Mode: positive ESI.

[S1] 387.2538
72.0811 36
81.0700 26 C6H9+
93.0699 18 C7H9+
95.0855 43 C7H11+
97.0648 40 C6H9O+
105.0701 16 C8H9+
107.0856 22 C8H11+
109.0649 31 C7H9O+
109.1012 25 C8H13+
119.0860 20 C9H11+
121.1011 20
131.0858 14 C10H11+
133.1013 17 C10H13+
135.1188 18
145.1016 24 C11H13+
147.1171 18 C11H15+
155.0857 20 C12H11+
157.1011 16 C12H13+
159.1191 17
169.1010 15 C13H13+
173.0988 20
183.1175 19 C14H15+
199.1492 15 C15H19+
211.1484 15 C16H19+
311.1995 31 C21H27O2+
323.2360 35 C23H31O+
351.2321 22 C24H31O2+
352.3213 52
353.2486 17
353.3248 16
369.2425 100 C24H33O3+
369.3471 52
370.2457 42
370.3516 16
371.2575 15
387.2531 35 C24H35O4+ (precursor)
Best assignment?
Composition C24H35O4+; not identified further. Likely class: Steroids and steroid derivatives. May be an in-source fragment. tR 273 s.

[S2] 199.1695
57.0340 100 C3H5O+
58.0373 4
67.0545 5 C5H7+
69.0702 5 C5H9+
75.0443 10 C3H7O2+
81.0700 6 C6H9+
85.0648 8 C5H9O+
107.0855 4
109.1012 19 C8H13+
121.1013 3
123.1169 11 C9H15+
163.1481 3
181.1587 5 C12H21O+
Annotation?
Composition C12H23O2+; not identified further. tR 266 s.

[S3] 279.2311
55.0547 6 C4H7+
67.0546 65 C5H7+
69.0702 10 C5H9+
79.0544 5 C6H7+
81.0700 91 C6H9+
82.0733 6
83.0856 8 C6H11+
85.0647 4
91.0542 5 C7H7+
93.0699 10 C7H9+
95.0855 100 C7H11+
96.0889 8
97.1011 6 C7H13+
105.0699 6 C8H9+
107.0856 11 C8H11+
109.1012 43 C8H13+
119.0855 5 C9H11+
121.1013 13
123.1169 23 C9H15+
131.0858 6 C10H11+
133.1014 5 C10H13+
135.1170 12 C10H15+
137.1327 14 C10H17+
145.1012 5 C11H13+
147.1171 7 C11H15+
149.1327 8 C11H17+
151.1481 6 C11H19+
159.1165 6
161.1323 6 C12H17+
163.1115 4
173.1326 9
187.1483 5
191.1430 4
209.1535 4 C13H21O2+
261.2207 5 C18H29O+
279.2314 23 C18H31O2+ (precursor)
Which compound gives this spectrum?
Composition C18H31O2+; not identified further. Likely class: Fatty Acyls. tR 265 s.

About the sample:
Source: Mus musculus
Acquired on: Q Exactive
Preparation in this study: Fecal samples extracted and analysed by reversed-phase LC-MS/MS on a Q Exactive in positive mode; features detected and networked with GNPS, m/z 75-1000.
Run details: method: RPLC positive mode Q Exactive; medium: high-fat diet; treatment: intermittent hypoxia and hypercapnia; health: obstructive sleep apnea model; time: age 10 weeks; genotype: Ldlr knockout; material: feces
Title: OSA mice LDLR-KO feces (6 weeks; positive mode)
